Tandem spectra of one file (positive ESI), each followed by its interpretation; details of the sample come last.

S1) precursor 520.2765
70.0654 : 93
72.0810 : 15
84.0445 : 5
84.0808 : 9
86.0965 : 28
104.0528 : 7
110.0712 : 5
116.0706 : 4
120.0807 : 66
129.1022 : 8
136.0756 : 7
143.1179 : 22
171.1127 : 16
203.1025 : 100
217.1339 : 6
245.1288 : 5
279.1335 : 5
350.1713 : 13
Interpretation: Ion C25H38N5O7+, likely [M+H]+ of C25H37N5O7; structure open. Likely class: Polypeptides. Confidence 0.97. Retention time: 2.5 min.
Chance of each structure for C25H37N5O7 [M+H]+: CC(N)C(=O)NC(C(=O)NC(Cc1ccccc1)C(=O)N1CCCC1C(=O)NC(CO)C(=O)O)C(C)C (in silico) (0.14); other (0.86)

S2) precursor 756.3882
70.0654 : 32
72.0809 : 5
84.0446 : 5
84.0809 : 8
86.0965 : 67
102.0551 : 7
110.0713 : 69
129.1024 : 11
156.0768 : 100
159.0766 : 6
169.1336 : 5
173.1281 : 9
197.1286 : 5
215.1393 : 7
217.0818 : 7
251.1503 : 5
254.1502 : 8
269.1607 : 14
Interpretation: The ion is C32H54N9O12+. Likely class: Polypeptides. Confidence 0.94. Retention time: 2.2 min.

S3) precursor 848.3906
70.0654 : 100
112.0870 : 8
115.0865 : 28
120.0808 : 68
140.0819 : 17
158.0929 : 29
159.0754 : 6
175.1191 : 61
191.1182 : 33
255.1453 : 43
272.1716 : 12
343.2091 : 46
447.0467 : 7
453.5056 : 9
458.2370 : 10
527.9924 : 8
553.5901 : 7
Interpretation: Ion C36H54N11O13+, likely [M+H]+ of C36H53N11O13; structure open. Likely class: Polypeptides. Confidence 0.94. Retention time: 0.8 min.

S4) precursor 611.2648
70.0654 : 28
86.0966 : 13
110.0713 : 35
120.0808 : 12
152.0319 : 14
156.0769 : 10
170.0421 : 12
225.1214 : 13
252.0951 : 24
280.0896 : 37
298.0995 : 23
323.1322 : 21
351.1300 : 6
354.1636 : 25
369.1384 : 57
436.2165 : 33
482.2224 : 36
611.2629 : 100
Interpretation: Ion C24H40N6NaO11+, likely [M+Na]+ of C24H40N6O11; structure open. Likely class: Polypeptides. Confidence 0.98. Retention time: 1.0 min.

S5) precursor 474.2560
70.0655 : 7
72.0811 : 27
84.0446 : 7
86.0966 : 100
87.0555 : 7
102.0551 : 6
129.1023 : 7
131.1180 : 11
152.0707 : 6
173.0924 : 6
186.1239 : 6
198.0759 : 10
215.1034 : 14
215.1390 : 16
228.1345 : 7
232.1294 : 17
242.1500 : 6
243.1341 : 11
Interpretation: Ion C20H36N5O8+, likely [M+H]+ of C20H35N5O8; structure open. Confidence 0.93. Retention time: 1.2 min.
Chance of each structure for C20H35N5O8 [M+H]+: CC(C)CC(N)C(=O)NC(CCC(=O)O)C(=O)NC(CC(N)=O)C(=O)NC(C(=O)O)C(C)C (in silico) (0.12); other (0.88)

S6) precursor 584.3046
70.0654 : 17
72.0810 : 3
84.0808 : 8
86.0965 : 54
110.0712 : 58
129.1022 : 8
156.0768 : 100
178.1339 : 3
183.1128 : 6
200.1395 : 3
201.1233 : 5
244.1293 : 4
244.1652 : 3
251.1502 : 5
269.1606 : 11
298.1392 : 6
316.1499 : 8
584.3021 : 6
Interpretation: The ion is C25H42N7O9+. Likely class: Polypeptides. Confidence 1.00. Retention time: 2.2 min.

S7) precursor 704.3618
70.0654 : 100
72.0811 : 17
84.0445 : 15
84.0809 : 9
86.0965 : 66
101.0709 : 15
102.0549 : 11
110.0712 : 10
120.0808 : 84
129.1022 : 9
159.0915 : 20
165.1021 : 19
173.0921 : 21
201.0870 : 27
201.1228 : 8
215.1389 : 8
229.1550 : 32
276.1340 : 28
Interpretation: Ion C33H50N7O10+, likely [M+H]+ of C33H49N7O10; structure open. Likely class: Polypeptides. Confidence 0.96. Retention time: 3.0 min.

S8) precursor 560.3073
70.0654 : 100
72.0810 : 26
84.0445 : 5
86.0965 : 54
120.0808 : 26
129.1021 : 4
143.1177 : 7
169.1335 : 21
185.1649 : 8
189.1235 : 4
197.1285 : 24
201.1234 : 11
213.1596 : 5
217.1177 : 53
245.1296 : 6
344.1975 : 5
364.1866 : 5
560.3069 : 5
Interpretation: Ion C28H42N5O7+, likely [M+H]+ of C28H41N5O7; structure open. Likely class: Polypeptides. Confidence 0.98. Retention time: 2.8 min.
Chance of each structure for C28H41N5O7 [M+H]+: CC(C)C(N)C(=O)N1CCCC1C(=O)NC(Cc1ccccc1)C(=O)N1CCCC1C(=O)NC(C(=O)O)C(C)O (in silico) (0.10); CC(C)C(NC(=O)C1CCCN1)C(=O)NC(Cc1ccccc1)C(=O)N1CCCC1C(=O)NC(C(=O)O)C(C)O (in silico) (0.05); other (0.85)

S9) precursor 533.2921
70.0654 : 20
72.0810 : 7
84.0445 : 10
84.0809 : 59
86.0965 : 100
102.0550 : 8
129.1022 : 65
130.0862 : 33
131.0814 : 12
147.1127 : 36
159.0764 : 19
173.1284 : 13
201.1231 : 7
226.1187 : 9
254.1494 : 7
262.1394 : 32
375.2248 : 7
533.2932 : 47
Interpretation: Ion C22H41N6O9+, likely [M+H]+ of C22H40N6O9; structure open. Confidence 0.99. Retention time: 0.3 min.
Chance of each structure for C22H40N6O9 [M+H]+: CC(C)CC(NC(=O)C(CO)NC(=O)C(C)N)C(=O)NC(CC(=O)O)C(=O)NC(CCCCN)C(=O)O (in silico) (0.15); other (0.85)

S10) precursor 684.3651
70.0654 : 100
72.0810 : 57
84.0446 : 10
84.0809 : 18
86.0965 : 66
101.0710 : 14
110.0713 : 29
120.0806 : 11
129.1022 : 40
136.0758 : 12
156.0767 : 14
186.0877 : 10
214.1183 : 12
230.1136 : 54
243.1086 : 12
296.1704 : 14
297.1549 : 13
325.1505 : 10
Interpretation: Ion C29H50N9O10+, likely [M+H]+ of C29H49N9O10; structure open. Likely class: Polypeptides. Confidence 0.94. Retention time: 2.3 min.

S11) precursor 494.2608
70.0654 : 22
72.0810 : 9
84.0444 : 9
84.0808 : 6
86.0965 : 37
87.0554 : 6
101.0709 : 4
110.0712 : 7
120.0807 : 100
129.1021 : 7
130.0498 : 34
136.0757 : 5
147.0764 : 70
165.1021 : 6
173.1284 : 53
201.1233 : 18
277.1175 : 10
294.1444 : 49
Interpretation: Ion C23H36N5O7+, likely [M+H]+ of C23H35N5O7; structure open. Likely class: Polypeptides. Confidence 0.98. Retention time: 2.5 min.
Chance of each structure for C23H35N5O7 [M+H]+: CCC(C)C(NC(=O)C(N)CO)C(=O)NC(Cc1ccccc1)C(=O)NC(CCC(N)=O)C(=O)O (in silico) (0.08); CC(C)CC(NC(=O)C(N)CO)C(=O)NC(Cc1ccccc1)C(=O)NC(CCC(N)=O)C(=O)O (in silico) (0.05); other (0.87)

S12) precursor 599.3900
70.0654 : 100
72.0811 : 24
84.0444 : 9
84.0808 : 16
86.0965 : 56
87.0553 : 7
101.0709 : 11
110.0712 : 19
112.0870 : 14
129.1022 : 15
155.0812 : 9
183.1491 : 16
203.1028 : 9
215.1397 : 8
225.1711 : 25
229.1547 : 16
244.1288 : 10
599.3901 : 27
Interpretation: Ion C27H51N8O7+, likely [M+H]+ of C27H50N8O7; structure open. Confidence 0.91. Retention time: 2.5 min.

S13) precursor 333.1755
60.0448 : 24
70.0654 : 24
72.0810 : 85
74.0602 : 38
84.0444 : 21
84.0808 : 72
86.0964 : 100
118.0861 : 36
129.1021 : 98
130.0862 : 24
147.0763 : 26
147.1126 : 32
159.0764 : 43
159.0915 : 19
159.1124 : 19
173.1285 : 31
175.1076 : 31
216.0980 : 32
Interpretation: Ion C13H25N4O6+, likely [M+H]+ of C13H24N4O6; structure open. Confidence 0.95. Retention time: 0.3 min.

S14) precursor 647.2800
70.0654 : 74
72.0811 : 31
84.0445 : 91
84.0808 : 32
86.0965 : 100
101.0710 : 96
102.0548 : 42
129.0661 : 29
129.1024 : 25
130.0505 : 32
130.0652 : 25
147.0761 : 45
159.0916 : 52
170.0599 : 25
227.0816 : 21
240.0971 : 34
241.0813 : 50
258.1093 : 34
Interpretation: Ion C28H39N8O10+, likely [M+H]+ of C28H38N8O10; structure open. Likely class: Polypeptides. Confidence 0.91. Retention time: 0.8 min.

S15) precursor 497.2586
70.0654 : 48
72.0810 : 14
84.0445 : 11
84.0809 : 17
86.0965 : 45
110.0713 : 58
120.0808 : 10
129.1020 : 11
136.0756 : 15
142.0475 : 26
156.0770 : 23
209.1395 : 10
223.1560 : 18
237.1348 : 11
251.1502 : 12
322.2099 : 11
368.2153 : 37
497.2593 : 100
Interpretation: Ion C21H38N4NaO8+, likely [M+Na]+ of C21H38N4O8; structure open. Another ion of the same compound would help confirm this. Confidence 0.93. Retention time: 1.6 min.

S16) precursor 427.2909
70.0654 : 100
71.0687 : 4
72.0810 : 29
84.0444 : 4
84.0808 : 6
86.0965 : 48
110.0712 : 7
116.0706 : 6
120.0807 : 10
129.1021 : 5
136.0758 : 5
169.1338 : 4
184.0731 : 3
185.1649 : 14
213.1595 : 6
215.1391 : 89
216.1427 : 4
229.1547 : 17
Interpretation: Ion C21H39N4O5+, likely [M+H]+ of C21H38N4O5; structure open. Likely class: Polypeptides. Confidence 0.99. Retention time: 2.7 min.

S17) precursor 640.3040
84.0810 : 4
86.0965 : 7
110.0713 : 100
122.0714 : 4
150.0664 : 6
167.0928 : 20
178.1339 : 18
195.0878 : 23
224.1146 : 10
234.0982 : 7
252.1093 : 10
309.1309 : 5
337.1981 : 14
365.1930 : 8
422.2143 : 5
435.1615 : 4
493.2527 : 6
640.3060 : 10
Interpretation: Ion C26H42N9O10+, likely [M+H]+ of C26H41N9O10; structure open. Likely class: Polypeptides. Confidence 0.99. Retention time: 0.3 min.

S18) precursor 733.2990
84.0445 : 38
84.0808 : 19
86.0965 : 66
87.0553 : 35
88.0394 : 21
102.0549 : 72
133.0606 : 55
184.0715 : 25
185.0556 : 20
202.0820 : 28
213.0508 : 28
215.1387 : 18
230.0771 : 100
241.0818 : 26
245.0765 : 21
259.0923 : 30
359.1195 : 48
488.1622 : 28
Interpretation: Ion C28H45N8O15+, likely [M+H]+ of C28H44N8O15; structure open. Likely class: Polypeptides. Confidence 0.94. Retention time: 0.5 min.

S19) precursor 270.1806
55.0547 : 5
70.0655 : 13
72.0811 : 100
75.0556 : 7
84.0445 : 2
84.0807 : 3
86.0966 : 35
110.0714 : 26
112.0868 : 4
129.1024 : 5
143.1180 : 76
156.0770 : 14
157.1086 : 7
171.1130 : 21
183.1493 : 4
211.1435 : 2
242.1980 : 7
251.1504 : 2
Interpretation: The ion is C13H24N3O3+. Possibly formed in the source. Confidence 0.91. Retention time: 1.2 min.

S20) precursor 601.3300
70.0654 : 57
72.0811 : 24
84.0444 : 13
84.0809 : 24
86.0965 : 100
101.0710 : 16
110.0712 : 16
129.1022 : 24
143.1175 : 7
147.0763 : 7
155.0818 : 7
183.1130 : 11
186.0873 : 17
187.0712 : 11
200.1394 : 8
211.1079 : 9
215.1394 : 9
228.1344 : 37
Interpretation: The ion is C25H45N8O9+. Another ion of the same compound would help confirm this. Confidence 0.93. Retention time: 2.2 min.

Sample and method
Organism or sample type: Mus musculus
Instrument: Q Exactive
Extract: methanol-water (1:1)
Material: duodenum
Method: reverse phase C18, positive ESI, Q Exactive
Project: ABX 3D Mouse Plates 1-16
